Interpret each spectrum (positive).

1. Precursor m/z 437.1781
{89.8699, 143}|{91.0581, 135}|{109.0991, 147}|{119.0832, 198}|{126.0876, 151}|{129.0907, 127} [C7H13O2+]|{133.0647, 372} [C9H9O+]|{133.0964, 277}|{142.0771, 230}|{143.0854, 154} [C11H11+]|{153.1236, 182} [C8H18NaO+]|{155.1016, 127}|{175.1107, 1291} [C12H15O+]|{176.1153, 178}|{177.1182, 170}|{195.1147, 135}|{235.1319, 2281} [C14H19O3+]|{236.1347, 436}|{238.1436, 131}|{243.1603, 721}|{281.2274, 194}|{317.1360, 828}|{318.1352, 206}|{349.1249, 202}|{359.1924, 265}|{377.1580, 2436} [C20H25O7+ loss of H5NaO2]|{378.1592, 277}|{378.1883, 194}|{387.1701, 131}|{389.1441, 147}|{399.2866, 162}|{409.7493, 139}|{415.2007, 135}|{418.3047, 143}|{434.2940, 198}|{437.1771, 9999} [C20H30NaO9+ precursor].
ID: C20H30NaO9+; most likely C20H30O9 as [M+Na]+. No structure assigned. (p = 0.92). It comes off at 255 s.
Candidates for C20H30O9 [M+Na]+, with the chance of each: C=C(CCOC(C)=O)CC1CC(OC(C)=O)C(OC(C)=O)C(CCOC(C)=O)O1: 0.11 | CC(=O)OC(C)CC(CC(CC1CC2CC(CC(=O)O2)O1)OC(C)=O)OC(C)=O (in silico): 0.09 | CC(=O)OC(C)CC(CC(CC1CC(OC(C)=O)C=CO1)OC(C)=O)OC(C)=O (in silico): 0.05 | C=CC(CC(COC(C)=O)OC(C)=O)OC(C=C)CC(COC(C)=O)OC(C)=O: 0.04 | other: 0.71

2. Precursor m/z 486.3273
{89.0599, 961} [C4H9O2+]|{133.0852, 876} [C6H13O3+]|{143.1060, 9999} [C8H15O2+]|{144.1091, 1413}|{361.1715, 428}|{469.3004, 1852} [C22H45O10+ loss of NH3]|{470.3088, 836}|{486.3250, 2304} [C22H48NO10+ precursor].
ID: C22H48NO10+; most likely C22H44O10 as [M+NH4]+. No structure assigned. (p = 0.95). It comes off at 256 s.
Candidates for C22H44O10 [M+NH4]+, with the chance of each: CCCCCC(=O)OCCOCCOCCOCCOCCOCCOCCOCCO: 0.45 | other: 0.55

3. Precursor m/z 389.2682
{119.0838, 700}|{145.0996, 734} [C11H13+]|{147.1176, 734}|{149.1309, 556} [C11H17+]|{157.0995, 576} [C12H13+]|{159.1162, 549} [C12H15+]|{166.0736, 831}|{167.0829, 563}|{171.1166, 625} [C13H15+]|{175.1107, 515} [C12H15O+]|{185.1327, 933} [C14H17+]|{193.1230, 899}|{195.1397, 549}|{197.1306, 844} [C15H17+ loss of C9H20O4]|{201.0456, 5165}|{202.0464, 515}|{203.0444, 570}|{209.1287, 508}|{213.1632, 501} [C16H21+ loss of C8H16O4]|{227.1384, 659}|{229.1604, 727}|{243.1340, 687}|{245.1517, 1098} [C16H21O2+ loss of C8H16O2]|{251.1779, 508}|{253.1597, 782}|{271.1673, 1139} [C18H23O2+ loss of C6H14O2]|{297.1854, 768}|{311.1983, 858} [C21H27O2+ loss of C3H10O2]|{317.2265, 926} [C24H29+ loss of H8O4]|{335.2317, 3047}|{336.2394, 734}|{353.2478, 9999} [C24H33O2+ loss of 2 H2O]|{354.2487, 1846}|{371.2585, 5869} [C24H35O3+ loss of H2O]|{372.2624, 1819}|{389.2695, 8725} [C24H37O4+ precursor].
ID: Ion formula C24H37O4+; adduct and structure open. (p = 1.00). It comes off at 262 s.
Candidates, with the chance of each: 3,12-Diketocholanic acid, CC(CCC(=O)O)C1CCC2C3CCC4CC(=O)CCC4(C)C3CC(=O)C12C as [M+H]+: 0.14 | 7-Ketodeoxycholic acid, CC(CCC(=O)O)C1CCC2C3C(=O)CC4CC(O)CCC4(C)C3CC(O)C12C as [M+H-H2O]+: 0.04 | CC(CCC(=O)O)C1CCC2C3C(O)C(O)C4CC(O)CCC4(C)C3CC(O)C12C as [M+H-2H2O]+: 0.03 | other: 0.79

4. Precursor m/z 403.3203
{95.0848, 1244} [C7H11+]|{109.0987, 820}|{119.0889, 607}|{129.0879, 1183}|{130.0956, 1017}|{131.0843, 592} [C10H11+]|{133.1030, 834}|{135.1165, 971} [C10H15+]|{145.1013, 820} [C11H13+]|{147.1122, 956}|{159.1142, 1047}|{161.1311, 1138} [C12H17+]|{171.1145, 2261}|{173.1319, 1366} [C13H17+]|{183.1107, 622}|{187.1469, 728} [C14H19+]|{189.1616, 1805} [C14H21+]|{197.1358, 698}|{199.1504, 1260}|{201.1678, 774}|{215.1757, 820}|{239.1798, 1487}|{241.1948, 1047} [C18H25+ loss of C8H18O3]|{253.1902, 1062}|{255.2095, 1380} [C19H27+ loss of C7H16O3]|{259.2126, 834}|{281.2260, 607}|{303.2276, 652}|{349.2870, 1911} [C26H37+ loss of 3 H2O]|{367.2997, 2868} [C26H39O+ loss of 2 H2O]|{385.3099, 9999} [C26H41O2+ loss of H2O]|{386.3159, 3930}|{387.3312, 622}|{401.2683, 911}|{401.3131, 728}|{403.3239, 4506}.
ID: Ion formula C26H43O3+; adduct and structure open. Class: Steroids and steroid derivatives. (p = 1.00). It comes off at 274 s.

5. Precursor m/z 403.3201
{99.0809, 432} [C6H11O+]|{111.0745, 584}|{119.0864, 771}|{129.0922, 1378}|{131.0827, 502}|{133.1005, 1039} [C10H13+]|{135.1204, 514}|{137.1363, 584}|{143.1036, 409}|{145.1024, 1273}|{157.1012, 1016} [C12H13+]|{189.1666, 561}|{199.1468, 841} [C15H19+]|{205.1566, 444} [C14H21O+ loss of C12H22O2]|{227.1789, 759} [C17H23+ loss of C9H20O3]|{241.1981, 479}|{253.1951, 479}|{255.2017, 444}|{307.2509, 619}|{349.2893, 1671} [C26H37+ loss of 3 H2O]|{367.2955, 2149} [C26H39O+ loss of 2 H2O]|{368.3049, 479}|{379.0235, 444}|{385.2134, 526}|{385.3088, 9999} [C26H41O2+ loss of H2O]|{386.3112, 2336}|{387.3162, 502}|{401.1839, 491}|{401.2380, 934}|{403.3198, 2500} [C26H43O3+ precursor].
ID: Ion formula C26H43O3+; adduct and structure open. (p = 0.99). It comes off at 275 s.
Candidates for C26H42O3 [M+H]+, with the chance of each: CC(CCCC(C)(C)O)C1CCC2C(=CC=C3CC(O)CCC3=O)CCCC21C: 0.10 | CC(CCCC(C)(C)O)C1CCC2C(C=CC3=CC(O)CC(O)C3)=CCCC21C: 0.06 | other: 0.84

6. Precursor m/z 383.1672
{79.0557, 195}|{87.0455, 225}|{93.0697, 298} [C7H9+]|{109.1040, 60}|{117.0537, 57} [C5H9O3+]|{119.0825, 102}|{121.1005, 1368} [C9H13+]|{126.0869, 110}|{139.1128, 124}|{183.1804, 62}|{191.1170, 69}|{193.8882, 64}|{201.0907, 58} [C13H13O2+ loss of C4H15NaO6]|{203.1019, 139} [C11H16NaO2+ loss of C6H12O6]|{203.1380, 68}|{205.1400, 58}|{209.8894, 89}|{263.1256, 89}|{264.1284, 60}|{270.0237, 68}|{286.2147, 88}|{293.1780, 117}|{301.1666, 82}|{321.1667, 184} [C16H26NaO5+ loss of CH2O3]|{322.1684, 78}|{323.1468, 1369}|{324.1509, 276}|{362.3075, 71}|{365.3160, 287}|{373.8943, 73}|{381.1873, 826}|{381.3156, 57}|{383.1666, 9999} [C17H28NaO8+ precursor].
ID: C17H28NaO8+; most likely C17H28O8 as [M+Na]+. No structure assigned. (p = 0.95). It comes off at 277 s.
Candidates for C17H28O8 [M+Na]+, with the chance of each: 4,6,8-triacetyloxynonan-2-yl acetate, CC(=O)OC(C)CC(CC(CC(C)OC(C)=O)OC(C)=O)OC(C)=O: 0.30 | [5-acetyloxy-3,3-bis(2-acetyloxyethyl)pentyl] acetate, CC(=O)OCCC(CCOC(C)=O)(CCOC(C)=O)CCOC(C)=O: 0.20 | [(2R,3R,4R,5S)-3,4,5-triacetyloxynonan-2-yl] acetate, CCCCC(OC(C)=O)C(OC(C)=O)C(OC(C)=O)C(C)OC(C)=O: 0.07 | [(2S,3S,4R)-2,3,4-triacetyloxynonyl] acetate, CCCCCC(OC(C)=O)C(OC(C)=O)C(COC(C)=O)OC(C)=O: 0.04 | other: 0.39

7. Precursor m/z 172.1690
{88.0758, 869} [C4H10NO+ loss of C6H12]|{107.0473, 679}|{109.1024, 1223}|{116.1060, 625} [C6H14NO+ loss of C4H8]|{127.1105, 2282} [C8H15O+ loss of C2H7N]|{129.0985, 516}|{153.1283, 734}|{172.1683, 9999} [C10H22NO+ precursor].
ID: C10H22NO+; most likely C10H21NO as [M+H]+. No structure assigned. (p = 0.95). It comes off at 288 s.
Candidates for C10H21NO [M+H]+, with the chance of each: Decanamide, CCCCCCCCCC(N)=O: 0.12 | 2-tert-butyl-N,N-dimethyloxolan-2-amine, CN(C)C1(C(C)(C)C)CCCO1: 0.03 | other: 0.85

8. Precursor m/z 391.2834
{145.0995, 508} [C11H13+]|{147.1145, 834}|{149.1320, 504} [C11H17+]|{159.1161, 491} [C12H15+]|{161.1312, 1121} [C12H17+]|{199.1471, 505} [C15H19+ loss of C9H20O4]|{201.1626, 673} [C15H21+ loss of C9H18O4]|{215.1795, 805} [C16H23+ loss of C8H16O4]|{261.1841, 412} [C17H25O2+ loss of C7H14O2]|{309.2558, 1764} [C23H33+ loss of CH6O4]|{310.2609, 453}|{327.2664, 3083} [C23H35O+ loss of CH2O2 + H2O]|{328.2705, 750}|{337.2509, 2284} [C24H33O+ loss of 3 H2O]|{338.2572, 619}|{355.2626, 7284} [C24H35O2+ loss of 2 H2O]|{356.2646, 1564}|{373.2730, 9999} [C24H37O3+ loss of H2O]|{374.2769, 2291}|{389.2394, 1590}|{391.2834, 2810} [C24H39O4+ precursor].
ID: C24H38O4, [M+H]+: 12-Ketolithocholic acid or an isomer (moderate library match). CC(CCC(=O)O)C1CCC2C3CCC4CC(O)CCC4(C)C3CC(=O)C12C. It comes off at 293 s.

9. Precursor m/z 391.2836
{133.1008, 485}|{145.1006, 2184} [C11H13+]|{147.1156, 499}|{149.1315, 717} [C11H17+]|{159.1159, 644}|{199.1459, 915} [C15H19+ loss of C9H20O4]|{201.1627, 706} [C15H21+ loss of C9H18O4]|{213.1624, 794} [C16H21+ loss of C8H18O4]|{215.1782, 967} [C16H23+ loss of C8H16O4]|{227.1781, 496} [C17H23+ loss of C7H16O4]|{245.1513, 550} [C16H21O2+ loss of C8H18O2]|{309.2566, 7944} [C23H33+ loss of CH6O4]|{310.2602, 1535}|{319.2421, 462} [C24H31+ loss of H8O4]|{327.2677, 494} [C23H35O+ loss of CH2O2 + H2O]|{337.2517, 2257} [C24H33O+ loss of 3 H2O]|{338.2547, 485}|{355.2626, 9560} [C24H35O2+ loss of 2 H2O]|{356.2657, 2174}|{373.2727, 9999} [C24H37O3+ loss of H2O]|{374.2770, 2140}|{391.2833, 2881} [C24H39O4+ precursor].
ID: Formula C24H38O4, ion [M+H]+. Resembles 12-Ketolithocholic acid (CC(CCC(=O)O)C1CCC2C3CCC4CC(O)CCC4(C)C3CC(=O)C12C) but not peak for peak; possibly an isomer. It comes off at 304 s.

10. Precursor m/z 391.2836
{119.0846, 408}|{133.1004, 461}|{145.1004, 2278} [C11H13+]|{147.1159, 557}|{149.1316, 674} [C11H17+]|{159.1160, 544}|{161.1313, 448} [C12H17+]|{199.1476, 1107} [C15H19+ loss of C9H20O4]|{201.1631, 651} [C15H21+ loss of C9H18O4]|{213.1637, 646} [C16H21+ loss of C8H18O4]|{215.1780, 1055} [C16H23+ loss of C8H16O4]|{227.1785, 422} [C17H23+ loss of C7H16O4]|{245.1530, 471} [C16H21O2+ loss of C8H18O2]|{309.2566, 7065} [C23H33+ loss of CH6O4]|{310.2604, 1538}|{319.2405, 493} [C24H31+ loss of H8O4]|{327.2670, 525} [C23H35O+ loss of CH2O2 + H2O]|{337.2514, 2467} [C24H33O+ loss of 3 H2O]|{338.2545, 555}|{355.2626, 9457} [C24H35O2+ loss of 2 H2O]|{356.2654, 2154}|{373.2729, 9999} [C24H37O3+ loss of H2O]|{374.2769, 2253}|{391.2825, 2573} [C24H39O4+ precursor].
ID: Neutral formula C24H38O4 ([M+H]+); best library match 12-Ketolithocholic acid, SMILES C1CC2C(CC(=O)C3(C)C(C(C)CCC(=O)O)CCC23)C2(C)CCC(O)CC12. It comes off at 304 s.

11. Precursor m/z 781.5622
{145.1004, 675} [C11H13+]|{171.1369, 577} [C10H19O2+]|{183.0432, 1355} [C12H7O2+]|{199.1463, 508} [C15H19+]|{201.0538, 2993} [C12H9O3+]|{202.0571, 516}|{215.1780, 466} [C16H23+]|{309.2564, 4419} [C23H33+]|{310.2601, 1000}|{337.2528, 1500} [C24H33O+]|{355.2623, 5346} [C24H35O2+]|{356.2664, 1238}|{373.2730, 5859} [C24H37O3+]|{374.2763, 1461}|{391.2834, 9999} [C24H39O4+]|{392.2867, 2473}.
ID: Ion formula C48H77O8+; adduct and structure open. (p = 1.00). It comes off at 305 s.

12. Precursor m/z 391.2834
{145.0999, 2081} [C11H13+]|{147.1158, 607}|{149.1316, 788} [C11H17+]|{159.1153, 530}|{161.1313, 416} [C12H17+]|{199.1471, 862} [C15H19+ loss of C9H20O4]|{201.0531, 640}|{201.1632, 705} [C15H21+ loss of C9H18O4]|{213.1628, 607} [C16H21+ loss of C8H18O4]|{215.1782, 994} [C16H23+ loss of C8H16O4]|{227.1788, 509} [C17H23+ loss of C7H16O4]|{245.1513, 484} [C16H21O2+ loss of C8H18O2]|{309.2564, 7074} [C23H33+ loss of CH6O4]|{310.2607, 1376}|{319.2417, 479} [C24H31+ loss of H8O4]|{327.2683, 433} [C23H35O+ loss of CH2O2 + H2O]|{337.2511, 2563} [C24H33O+ loss of 3 H2O]|{338.2539, 597}|{355.2619, 9374} [C24H35O2+ loss of 2 H2O]|{356.2656, 2047}|{373.2727, 9999} [C24H37O3+ loss of H2O]|{374.2756, 2313}|{391.2827, 2634} [C24H39O4+ precursor].
ID: Putatively 12-Ketolithocholic acid (C24H38O4, [M+H]+): CC(CCC(=O)O)C1CCC2C3CCC4CC(O)CCC4(C)C3CC(=O)C12C. It comes off at 305 s.

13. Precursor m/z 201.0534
{127.0548, 264}|{145.0642, 306} [C10H9O+ loss of C2O2]|{155.0497, 1597}|{156.0523, 248}|{183.0428, 6030} [C12H7O2+ loss of H2O]|{184.0451, 462}|{201.0531, 9999} [C12H9O3+ precursor].
ID: C12H9O3+; most likely C12H8O3 as [M+H]+. No structure assigned. (p = 0.93). It comes off at 307 s.

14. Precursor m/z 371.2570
{93.0653, 698}|{107.0857, 2641} [C8H11+]|{119.0862, 1586}|{145.1011, 2895} [C11H13+]|{146.1085, 1120} [C11H14+•]|{147.1153, 4777} [C11H15+]|{148.1178, 909}|{155.0854, 1057} [C12H11+]|{159.1164, 1649} [C12H15+]|{161.1331, 3086}|{169.0933, 1289}|{170.1063, 994}|{171.1236, 1247}|{173.0918, 1289}|{173.1294, 930}|{185.1353, 930}|{187.1486, 825}|{197.1338, 951}|{199.1476, 1332} [C15H19+ loss of C9H16O3]|{213.1636, 782} [C16H21+ loss of C8H14O3]|{237.1630, 782} [C18H21+ loss of C6H14O3]|{241.1529, 719}|{243.1734, 825} [C17H23O+ loss of C7H12O2]|{245.1556, 909}|{270.1950, 719}|{277.1979, 1205}|{307.2421, 2071} [C23H31+ loss of CH2O2 + H2O]|{308.2483, 1205} [C23H32+•]|{309.0811, 698}|{309.2600, 867}|{325.2530, 9999} [C23H33O+ loss of CH2O2]|{326.2582, 1817}|{335.2340, 1606} [C24H31O+ loss of 2 H2O]|{353.2482, 1987} [C24H33O2+ loss of H2O]|{354.2472, 1565}|{371.2541, 8900} [C24H35O3+ precursor].
ID: Ion formula C24H35O3+; adduct and structure open. Class: Steroids and steroid derivatives. (p = 1.00). It comes off at 308 s.
Candidates for C24H34O3 [M+H]+, with the chance of each: CC(CCC(=O)O)C1CCC2C3C=CC4C=CCCC4(C)C3CC(=O)C12C (in silico): 0.10 | 3-Oxo-5beta-chola-8(14),11-dien-24-oic Acid, CC(CCC(=O)O)C1CCC2=C3CCC4CC(=O)CCC4(C)C3C=CC21C: 0.04 | other: 0.86

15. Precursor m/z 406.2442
{79.0541, 523} [C6H7+]|{93.0702, 1327} [C7H9+]|{107.0863, 1730}|{121.1010, 571} [C9H13+]|{149.1313, 9999} [C11H17+]|{150.1355, 949}|{167.1418, 619} [C11H19O+]|{189.1628, 901} [C14H21+]|{207.1745, 523} [C14H23O+ loss of C5H13NO7]|{209.1544, 627}|{267.1949, 958} [C16H27O3+ loss of C3H9NO5]|{269.1781, 1271}|{327.2160, 788} [C18H31O5+ loss of CH5NO3]|{329.1964, 3999} [C17H29O6+ loss of C2H7NO2]|{349.2005, 652}.
ID: C19H36NO8+; most likely C19H32O8 as [M+NH4]+. No structure assigned. (p = 0.96). It comes off at 313 s.

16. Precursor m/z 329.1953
{79.0552, 637}|{93.0699, 1732} [C7H9+]|{107.0848, 2178} [C8H11+]|{108.0906, 430}|{121.1005, 888} [C9H13+]|{149.1319, 9999} [C11H17+ loss of C6H12O6]|{150.1358, 1274}|{167.1435, 596}|{189.1638, 417} [C14H21+ loss of C3H8O6]|{329.1941, 435} [C17H29O6+ precursor].
ID: C17H29O6+; most likely C17H28O6 as [M+H]+. No structure assigned. (p = 0.90). It comes off at 314 s.

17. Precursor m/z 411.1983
{79.0553, 125}|{93.0693, 375} [C7H9+]|{107.0831, 363}|{108.0906, 147}|{121.1003, 184} [C9H13+]|{149.1308, 2529} [C11H17+]|{167.1461, 132}|{289.1785, 142} [C18H25O3+ loss of CH7NaO5]|{291.1543, 503} [C15H24NaO4+ loss of C4H8O4]|{291.1919, 103} [C16H28NaO3+ loss of C3H4O5]|{329.2042, 150}|{349.1989, 287} [C18H30NaO5+ loss of CH2O3]|{351.1758, 1443} [C17H28NaO6+ loss of C2H4O2]|{352.1795, 292}|{353.1956, 140} [C19H29O6+ loss of H3NaO2]|{387.1468, 137}|{405.1677, 152}|{409.1661, 108}|{409.2222, 1165}|{411.1983, 9999} [C19H32NaO8+ precursor].
ID: C19H32NaO8+; most likely C19H32O8 as [M+Na]+. No structure assigned. (p = 0.96). It comes off at 314 s.

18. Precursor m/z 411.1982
{79.0533, 158} [C6H7+]|{81.0724, 77}|{93.0703, 124} [C7H9+]|{107.0834, 481}|{109.8975, 79}|{121.0996, 122} [C9H13+]|{147.1191, 73}|{149.1314, 1689} [C11H17+]|{150.1366, 396}|{176.8450, 81}|{190.9479, 75}|{207.1766, 191}|{223.0381, 89}|{231.1355, 71} [C13H20NaO2+ loss of C6H12O6]|{231.1904, 71}|{263.9390, 73}|{269.1772, 161}|{289.1763, 77} [C16H26NaO3+ loss of C3H6O5]|{291.1556, 469} [C15H24NaO4+ loss of C4H8O4]|{292.1613, 83}|{329.1927, 140}|{349.1965, 156} [C18H30NaO5+ loss of CH2O3]|{351.1769, 1625} [C17H28NaO6+ loss of C2H4O2]|{352.1766, 282}|{387.1538, 97}|{409.2165, 447}|{409.2953, 69}|{409.3415, 69}|{411.1983, 9999} [C19H32NaO8+ precursor].
ID: C19H32NaO8+; most likely C19H32O8 as [M+Na]+. No structure assigned. (p = 0.96). It comes off at 315 s.

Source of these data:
Source: Homo sapiens
MS platform: maXis impact HD
Extract: 90% ethanol-water
Method: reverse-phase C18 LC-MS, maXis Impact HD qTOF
Material: stool (fecal swab)
Study: American Gut Phase 1 - Metabolomics
